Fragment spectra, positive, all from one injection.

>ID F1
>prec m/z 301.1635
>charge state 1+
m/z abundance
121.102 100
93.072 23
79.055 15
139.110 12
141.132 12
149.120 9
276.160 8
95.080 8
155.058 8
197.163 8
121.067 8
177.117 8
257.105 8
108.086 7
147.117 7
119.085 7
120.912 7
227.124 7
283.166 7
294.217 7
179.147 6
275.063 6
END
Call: Composition C15H25O6+; not identified further. RT 4.6 min.
Annotated peaks: 79.055 C6H7+; 119.085 C9H11+ loss of C6H14O6; 121.102 C9H13+ loss of C6H12O6; 147.117 C11H15+ loss of C4H10O6

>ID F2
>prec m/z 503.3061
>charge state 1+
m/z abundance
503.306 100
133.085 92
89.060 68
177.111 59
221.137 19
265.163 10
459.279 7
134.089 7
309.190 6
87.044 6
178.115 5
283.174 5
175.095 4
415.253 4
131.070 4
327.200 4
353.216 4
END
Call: C22H46O12, seen as [M+H]+. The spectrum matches undecaethylene glycol, OCCOCCOCCOCCOCCOCCOCCOCCOCCOCCOCCO (MSI level 2). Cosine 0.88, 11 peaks. RT 2.8 min.
Annotated peaks: 87.044 C4H7O2+; 89.060 C4H9O2+; 131.070 C6H11O3+; 133.085 C6H13O3+; 175.095 C8H15O4+; 177.111 C8H17O4+; 221.137 C10H21O5+; 265.163 C12H25O6+; 283.174 C12H27O7+; 327.200 C14H31O8+ loss of C8H16O4; 503.306 precursor

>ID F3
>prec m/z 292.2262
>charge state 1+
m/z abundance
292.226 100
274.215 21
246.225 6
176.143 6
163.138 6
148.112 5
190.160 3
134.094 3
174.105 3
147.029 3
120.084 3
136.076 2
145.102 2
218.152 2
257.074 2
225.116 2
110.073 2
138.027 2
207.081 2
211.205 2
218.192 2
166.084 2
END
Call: Composition C18H30NO2+; not identified further. RT 3.8 min.
Annotated peaks: 136.076 C8H10NO+ loss of C10H20O; 148.112 C10H14N+ loss of C8H16O2; 176.143 C12H18N+ loss of C6H12O2; 211.205 C14H27O+ loss of C4H3NO; 218.152 C14H20NO+ loss of C4H10O; 274.215 C18H28NO+ loss of H2O; 292.226 precursor

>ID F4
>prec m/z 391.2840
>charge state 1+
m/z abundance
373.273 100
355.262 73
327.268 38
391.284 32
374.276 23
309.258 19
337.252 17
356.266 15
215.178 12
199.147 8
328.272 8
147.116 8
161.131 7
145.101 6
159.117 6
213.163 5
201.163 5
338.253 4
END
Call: Tentative: 12-Ketolithocholic acid (C24H38O4, [M+H]+), C1CC2C(CC(=O)C3(C)C(C(C)CCC(=O)O)CCC23)C2(C)CCC(O)CC12, or a close isomer. RT 4.9 min.
Annotated peaks: 145.101 C11H13+; 147.116 C11H15+; 159.117 C12H15+; 161.131 C12H17+; 199.147 C15H19+ loss of C9H20O4; 201.163 C15H21+ loss of C9H18O4; 213.163 C16H21+ loss of C8H18O4; 215.178 C16H23+ loss of C8H16O4; 309.258 C23H33+ loss of CH6O4; 327.268 C23H35O+ loss of CH2O2 + H2O; 337.252 C24H33O+ loss of 3 H2O; 355.262 C24H35O2+ loss of 2 H2O; 373.273 C24H37O3+ loss of H2O; 391.284 precursor

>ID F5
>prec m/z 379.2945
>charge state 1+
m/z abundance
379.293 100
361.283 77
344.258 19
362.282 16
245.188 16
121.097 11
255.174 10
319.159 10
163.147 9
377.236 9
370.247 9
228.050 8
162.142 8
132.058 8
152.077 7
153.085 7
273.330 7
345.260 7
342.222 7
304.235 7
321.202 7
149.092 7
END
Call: Composition C22H39N2O3+; not identified further. RT 4.5 min.
Annotated peaks: 121.097 C4H13N2O2+; 149.092 C5H13N2O3+; 163.147 C12H19+; 245.188 C17H25O+ loss of C5H14N2O2; 344.258 C22H34NO2+ loss of H2O + NH3; 361.283 C22H37N2O2+ loss of H2O; 379.293 precursor

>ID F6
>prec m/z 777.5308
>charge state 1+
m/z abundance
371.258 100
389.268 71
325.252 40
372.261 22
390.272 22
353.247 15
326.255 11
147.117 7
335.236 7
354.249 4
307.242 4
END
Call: Composition C48H73O8+; not identified further. Likely class: Steroids and steroid derivatives. RT 5.1 min.
Annotated peaks: 147.117 C11H15+; 307.242 C23H31+; 325.252 C23H33O+; 335.236 C24H31O+; 353.247 C24H33O2+; 371.258 C24H35O3+; 389.268 C24H37O4+

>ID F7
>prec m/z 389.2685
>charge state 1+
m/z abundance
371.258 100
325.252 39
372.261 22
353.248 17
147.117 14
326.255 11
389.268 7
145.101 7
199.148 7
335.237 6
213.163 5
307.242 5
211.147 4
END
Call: Composition C24H37O4+; not identified further. Likely class: Steroids and steroid derivatives. RT 5.1 min.
Annotated peaks: 145.101 C11H13+; 147.117 C11H15+; 199.148 C15H19+ loss of C9H18O4; 211.147 C16H19+ loss of C8H18O4; 213.163 C16H21+ loss of C8H16O4; 307.242 C23H31+ loss of CH6O4; 325.252 C23H33O+ loss of CH2O2 + H2O; 335.237 C24H31O+ loss of 3 H2O; 353.248 C24H33O2+ loss of 2 H2O; 371.258 C24H35O3+ loss of H2O; 389.268 precursor

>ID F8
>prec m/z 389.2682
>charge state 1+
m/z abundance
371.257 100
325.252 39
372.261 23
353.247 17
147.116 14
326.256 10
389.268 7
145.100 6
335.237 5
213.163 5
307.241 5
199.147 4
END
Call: Composition C24H37O4+; not identified further. RT 5.1 min.
Annotated peaks: 145.100 C11H13+; 147.116 C11H15+; 199.147 C15H19+ loss of C9H18O4; 213.163 C16H21+ loss of C8H16O4; 307.241 C23H31+ loss of CH6O4; 325.252 C23H33O+ loss of CH2O2 + H2O; 335.237 C24H31O+ loss of 3 H2O; 353.247 C24H33O2+ loss of 2 H2O; 371.257 C24H35O3+ loss of H2O; 389.268 precursor

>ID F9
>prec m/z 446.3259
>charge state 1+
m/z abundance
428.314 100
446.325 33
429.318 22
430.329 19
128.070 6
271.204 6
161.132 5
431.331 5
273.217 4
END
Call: Composition C27H44NO4+; not identified further. Likely class: Steroids and steroid derivatives. RT 4.0 min.
Annotated peaks: 128.070 C6H10NO2+; 161.132 C12H17+; 271.204 C19H27O+ loss of C8H17NO3; 428.314 C27H42NO3+ loss of H2O; 446.325 precursor

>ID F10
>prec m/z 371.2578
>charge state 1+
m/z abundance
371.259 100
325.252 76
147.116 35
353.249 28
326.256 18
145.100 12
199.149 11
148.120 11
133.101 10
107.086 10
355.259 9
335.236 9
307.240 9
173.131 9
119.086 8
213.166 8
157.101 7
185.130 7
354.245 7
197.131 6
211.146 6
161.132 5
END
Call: Composition C24H35O3+; not identified further. Likely class: Steroids and steroid derivatives. RT 5.1 min.
Structure candidates for C24H34O3 [M+H]+, most likely first: CC(CCC(=O)O)C1CCC2C3C=CC4C=CCCC4(C)C3CC(=O)C12C (in silico), p=0.10; 3-Oxo-5beta-chola-8(14),11-dien-24-oic Acid, CC(CCC(=O)O)C1CCC2=C3CCC4CC(=O)CCC4(C)C3C=CC21C, p=0.04; something else, p=0.86
Annotated peaks: 107.086 C8H11+; 133.101 C10H13+; 145.100 C11H13+; 147.116 C11H15+; 157.101 C12H13+; 161.132 C12H17+; 197.131 C15H17+ loss of C9H18O3; 307.240 C23H31+ loss of CH2O2 + H2O; 325.252 C23H33O+ loss of CH2O2; 335.236 C24H31O+ loss of 2 H2O; 371.259 precursor

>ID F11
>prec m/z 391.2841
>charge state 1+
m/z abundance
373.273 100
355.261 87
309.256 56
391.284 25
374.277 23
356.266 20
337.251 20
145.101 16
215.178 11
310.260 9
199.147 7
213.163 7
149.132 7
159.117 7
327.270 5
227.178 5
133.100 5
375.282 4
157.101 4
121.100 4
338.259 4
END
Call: [M+H]+ of C24H38O4. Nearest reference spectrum 12-Ketolithocholic acid, CC12CCC(O)CC1CCC1C2CC(=O)C2(C)C(C(C)CCC(=O)O)CCC12; the fit is partial, so an isomer is as likely. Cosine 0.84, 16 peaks. RT 5.1 min.
Annotated peaks: 145.101 C11H13+; 149.132 C11H17+; 199.147 C15H19+ loss of C9H20O4; 213.163 C16H21+ loss of C8H18O4; 215.178 C16H23+ loss of C8H16O4; 227.178 C17H23+ loss of C7H16O4; 309.256 C23H33+ loss of CH6O4; 337.251 C24H33O+ loss of 3 H2O; 355.261 C24H35O2+ loss of 2 H2O; 373.273 C24H37O3+ loss of H2O; 391.284 precursor

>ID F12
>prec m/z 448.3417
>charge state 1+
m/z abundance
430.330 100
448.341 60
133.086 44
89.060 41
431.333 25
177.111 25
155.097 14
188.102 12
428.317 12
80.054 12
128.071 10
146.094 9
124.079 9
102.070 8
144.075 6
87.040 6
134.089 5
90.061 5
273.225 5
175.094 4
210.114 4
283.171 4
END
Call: Composition C27H46NO4+; not identified further. Likely class: Steroids and steroid derivatives. RT 3.7 min.
Annotated peaks: 128.071 C6H10NO2+; 430.330 C27H44NO3+ loss of H2O

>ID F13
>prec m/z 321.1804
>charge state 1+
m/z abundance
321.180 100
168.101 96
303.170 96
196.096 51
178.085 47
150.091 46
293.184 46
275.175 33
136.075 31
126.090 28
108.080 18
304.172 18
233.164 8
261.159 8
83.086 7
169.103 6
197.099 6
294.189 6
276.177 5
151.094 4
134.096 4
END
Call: Composition C17H25N2O4+; not identified further. RT 3.5 min.
Annotated peaks: 83.086 C6H11+; 108.080 C7H10N+; 126.090 C7H12NO+ loss of C10H13NO3; 134.096 C9H12N+ loss of C8H13NO4; 136.075 C8H10NO+ loss of C9H15NO3; 150.091 C9H12NO+ loss of C8H13NO3; 168.101 C9H14NO2+ loss of C8H11NO2; 178.085 C10H12NO2+ loss of C7H13NO2; 196.096 C10H14NO3+ loss of C7H11NO; 233.164 C14H21N2O+ loss of C3H4O3; 261.159 C15H21N2O2+ loss of C2H4O2; 275.175 C16H23N2O2+ loss of CH2O2; 293.184 C16H25N2O3+ loss of CO; 303.170 C17H23N2O3+ loss of H2O; 321.180 precursor

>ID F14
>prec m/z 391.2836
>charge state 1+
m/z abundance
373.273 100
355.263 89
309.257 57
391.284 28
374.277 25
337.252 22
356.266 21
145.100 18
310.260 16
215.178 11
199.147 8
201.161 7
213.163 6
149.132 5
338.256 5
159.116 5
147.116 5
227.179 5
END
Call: Level 2: 12-Ketolithocholic acid | C24H38O4 | [M+H]+ | CC(CCC(=O)O)C1CCC2C3CCC4CC(O)CCC4(C)C3CC(=O)C12C No standard was run, so an isomer is possible. (Lipids and lipid-like molecules > Steroids and steroid derivatives). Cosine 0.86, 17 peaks. RT 5.1 min.
Annotated peaks: 145.100 C11H13+; 149.132 C11H17+; 199.147 C15H19+ loss of C9H20O4; 213.163 C16H21+ loss of C8H18O4; 215.178 C16H23+ loss of C8H16O4; 227.179 C17H23+ loss of C7H16O4; 309.257 C23H33+ loss of CH6O4; 337.252 C24H33O+ loss of 3 H2O; 355.263 C24H35O2+ loss of 2 H2O; 373.273 C24H37O3+ loss of H2O; 391.284 precursor

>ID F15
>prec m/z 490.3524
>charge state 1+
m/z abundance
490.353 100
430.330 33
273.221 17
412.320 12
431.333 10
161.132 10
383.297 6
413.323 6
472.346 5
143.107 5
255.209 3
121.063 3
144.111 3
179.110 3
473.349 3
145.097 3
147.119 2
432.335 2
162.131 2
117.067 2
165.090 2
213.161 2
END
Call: Likely formula C29H47NO5 ([M+H]+, ion C29H48NO5+). Likely class: Steroids and steroid derivatives. RT 4.2 min.
Structure candidates for C29H47NO5 [M+H]+, most likely first: CC(=O)OC1CC(CO)CNC12OC1CC3C4CCC5CC(O)CCC5(C)C4CCC3(C)C1C2C (in silico), p=0.15; CC(=O)OC1CCC2(C)C(CCC3C2CCC2(C)C3CC3OC4(NCC(CO)CC4O)C(C)C32)C1 (in silico), p=0.03; something else, p=0.82
Annotated peaks: 143.107 C8H15O2+; 161.132 C12H17+; 165.090 C10H13O2+; 273.221 C19H29O+; 412.320 C27H42NO2+ loss of C2H6O3; 430.330 C27H44NO3+ loss of C2H4O2; 490.353 precursor

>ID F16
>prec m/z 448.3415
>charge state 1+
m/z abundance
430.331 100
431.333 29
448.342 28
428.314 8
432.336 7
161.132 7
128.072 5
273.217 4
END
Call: Composition C27H46NO4+; not identified further. Likely class: Steroids and steroid derivatives. RT 3.8 min.
Annotated peaks: 161.132 C12H17+; 430.331 C27H44NO3+ loss of H2O; 448.342 precursor

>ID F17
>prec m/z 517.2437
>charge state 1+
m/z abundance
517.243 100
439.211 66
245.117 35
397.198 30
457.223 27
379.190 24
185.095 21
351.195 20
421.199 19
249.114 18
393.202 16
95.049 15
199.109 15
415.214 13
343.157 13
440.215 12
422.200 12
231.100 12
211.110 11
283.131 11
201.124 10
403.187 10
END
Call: Likely formula C28H36O9 ([M+H]+, ion C28H37O9+). RT 4.3 min.
Annotated peaks: 95.049 C6H7O+; 185.095 C13H13O+; 211.110 C15H15O+; 231.100 C14H15O3+; 245.117 C15H17O3+; 283.131 C18H19O3+; 351.195 C23H27O3+ loss of C5H10O6; 379.190 C24H27O4+ loss of C4H10O5; 403.187 C26H27O4+ loss of C2H10O5; 421.199 C26H29O5+ loss of C2H8O4; 439.211 C26H31O6+ loss of C2H6O3; 517.243 precursor

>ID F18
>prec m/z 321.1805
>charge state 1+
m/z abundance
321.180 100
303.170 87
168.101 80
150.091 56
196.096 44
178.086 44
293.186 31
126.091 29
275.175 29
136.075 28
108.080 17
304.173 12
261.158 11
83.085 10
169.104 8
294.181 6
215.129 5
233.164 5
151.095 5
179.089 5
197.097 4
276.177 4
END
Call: Composition C17H25N2O4+; not identified further. RT 3.5 min.
Annotated peaks: 83.085 C6H11+; 108.080 C7H10N+; 126.091 C7H12NO+ loss of C10H13NO3; 136.075 C8H10NO+ loss of C9H15NO3; 150.091 C9H12NO+ loss of C8H13NO3; 168.101 C9H14NO2+ loss of C8H11NO2; 178.086 C10H12NO2+ loss of C7H13NO2; 196.096 C10H14NO3+ loss of C7H11NO; 233.164 C14H21N2O+ loss of C3H4O3; 261.158 C15H21N2O2+ loss of C2H4O2; 275.175 C16H23N2O2+ loss of CH2O2; 293.186 C16H25N2O3+ loss of CO; 303.170 C17H23N2O3+ loss of H2O; 321.180 precursor

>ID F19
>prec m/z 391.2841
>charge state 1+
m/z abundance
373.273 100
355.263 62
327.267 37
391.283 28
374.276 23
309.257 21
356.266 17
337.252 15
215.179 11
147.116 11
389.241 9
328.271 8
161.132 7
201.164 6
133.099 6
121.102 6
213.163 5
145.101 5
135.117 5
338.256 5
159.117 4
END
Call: Formula C24H38O4, ion [M+H]+. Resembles 12-Ketolithocholic acid (C1CC(O)CC2CCC3C(CC(=O)C4(C)C(C(C)CCC(=O)O)CCC34)C12C) but not peak for peak; possibly an isomer. RT 4.9 min.
Annotated peaks: 121.102 C9H13+; 135.117 C10H15+; 145.101 C11H13+; 147.116 C11H15+; 159.117 C12H15+; 161.132 C12H17+; 201.164 C15H21+ loss of C9H18O4; 213.163 C16H21+ loss of C8H18O4; 215.179 C16H23+ loss of C8H16O4; 309.257 C23H33+ loss of CH6O4; 327.267 C23H35O+ loss of CH2O2 + H2O; 337.252 C24H33O+ loss of 3 H2O; 355.263 C24H35O2+ loss of 2 H2O; 373.273 C24H37O3+ loss of H2O; 391.283 precursor

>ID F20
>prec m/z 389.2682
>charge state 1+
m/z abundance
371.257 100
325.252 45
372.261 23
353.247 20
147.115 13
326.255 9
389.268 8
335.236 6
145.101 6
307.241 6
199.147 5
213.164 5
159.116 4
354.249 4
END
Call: Composition C24H37O4+; not identified further. Likely class: Steroids and steroid derivatives. RT 5.1 min.
Annotated peaks: 145.101 C11H13+; 147.115 C11H15+; 159.116 C12H15+; 199.147 C15H19+ loss of C9H18O4; 213.164 C16H21+ loss of C8H16O4; 307.241 C23H31+ loss of CH6O4; 325.252 C23H33O+ loss of CH2O2 + H2O; 335.236 C24H31O+ loss of 3 H2O; 353.247 C24H33O2+ loss of 2 H2O; 371.257 C24H35O3+ loss of H2O; 389.268 precursor

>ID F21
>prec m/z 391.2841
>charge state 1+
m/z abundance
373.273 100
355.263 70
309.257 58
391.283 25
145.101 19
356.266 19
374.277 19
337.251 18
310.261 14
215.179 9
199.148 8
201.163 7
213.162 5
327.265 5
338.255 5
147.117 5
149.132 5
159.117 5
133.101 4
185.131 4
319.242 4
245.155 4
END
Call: [M+H]+ of C24H38O4. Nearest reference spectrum 12-Ketolithocholic acid, C1C(=O)C2(C)C(C(C)CCC(=O)O)CCC2C2CCC3CC(O)CCC3(C)C12; the fit is partial, so an isomer is as likely. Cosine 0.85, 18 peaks. RT 5.0 min.
Annotated peaks: 145.101 C11H13+; 149.132 C11H17+; 199.148 C15H19+ loss of C9H20O4; 201.163 C15H21+ loss of C9H18O4; 213.162 C16H21+ loss of C8H18O4; 215.179 C16H23+ loss of C8H16O4; 309.257 C23H33+ loss of CH6O4; 319.242 C24H31+ loss of H8O4; 337.251 C24H33O+ loss of 3 H2O; 355.263 C24H35O2+ loss of 2 H2O; 373.273 C24H37O3+ loss of H2O; 391.283 precursor

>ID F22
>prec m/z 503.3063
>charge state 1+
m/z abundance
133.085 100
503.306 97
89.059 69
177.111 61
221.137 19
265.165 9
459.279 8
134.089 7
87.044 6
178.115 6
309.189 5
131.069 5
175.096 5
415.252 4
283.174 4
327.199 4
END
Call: Putatively undecaethylene glycol (C22H46O12, [M+H]+): OCCOCCOCCOCCOCCOCCOCCOCCOCCOCCOCCO. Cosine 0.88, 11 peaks. RT 2.8 min.
Annotated peaks: 87.044 C4H7O2+; 89.059 C4H9O2+; 131.069 C6H11O3+; 133.085 C6H13O3+; 175.096 C8H15O4+; 177.111 C8H17O4+; 221.137 C10H21O5+; 265.165 C12H25O6+; 283.174 C12H27O7+; 327.199 C14H31O8+ loss of C8H16O4; 503.306 precursor

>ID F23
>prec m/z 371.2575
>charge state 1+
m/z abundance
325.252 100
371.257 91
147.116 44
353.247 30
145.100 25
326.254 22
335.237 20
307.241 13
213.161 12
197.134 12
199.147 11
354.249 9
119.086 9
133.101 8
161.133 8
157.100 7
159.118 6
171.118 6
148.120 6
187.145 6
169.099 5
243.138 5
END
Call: Composition C24H35O3+; not identified further. Likely class: Steroids and steroid derivatives. RT 5.1 min.
Structure candidates for C24H34O3 [M+H]+, most likely first: CC(CCC(=O)O)C1CCC2C3C=CC4C=CCCC4(C)C3CC(=O)C12C (in silico), p=0.10; 3-Oxo-5beta-chola-8(14),11-dien-24-oic Acid, CC(CCC(=O)O)C1CCC2=C3CCC4CC(=O)CCC4(C)C3C=CC21C, p=0.04; something else, p=0.86
Annotated peaks: 119.086 C9H11+; 133.101 C10H13+; 147.116 C11H15+; 157.100 C12H13+; 199.147 C15H19+ loss of C9H16O3; 243.138 C16H19O2+ loss of C8H16O; 307.241 C23H31+ loss of CH2O2 + H2O; 325.252 C23H33O+ loss of CH2O2; 335.237 C24H31O+ loss of 2 H2O; 353.247 C24H33O2+ loss of H2O; 371.257 precursor

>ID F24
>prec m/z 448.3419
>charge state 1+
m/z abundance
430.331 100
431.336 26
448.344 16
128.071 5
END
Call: Composition C27H46NO4+; not identified further. Likely class: Steroids and steroid derivatives. RT 3.8 min.
Annotated peaks: 128.071 C6H10NO2+; 430.331 C27H44NO3+ loss of H2O; 448.344 precursor

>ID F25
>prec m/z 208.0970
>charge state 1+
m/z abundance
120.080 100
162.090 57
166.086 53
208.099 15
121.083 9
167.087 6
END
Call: Level 2: N-acetylphenylalanine | C11H13NO3 | [M+H]+ | CC(=O)NC(Cc1ccccc1)C(=O)O. RT 2.7 min.
Annotated peaks: 120.080 C8H10N+ phenylalanine immonium; 162.090 C10H12NO+ loss of CH2O2; 166.086 C9H12NO2+ loss of C2H2O

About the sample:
Organism: Homo sapiens
Instrument: maXis
Study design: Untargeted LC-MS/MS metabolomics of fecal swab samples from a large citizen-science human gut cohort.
Clinical group: unhealthy (not otherwise specified)
Extract: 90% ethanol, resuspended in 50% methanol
Material: feces
Dataset: AmericanGut3K dataset
Keywords: Fecal
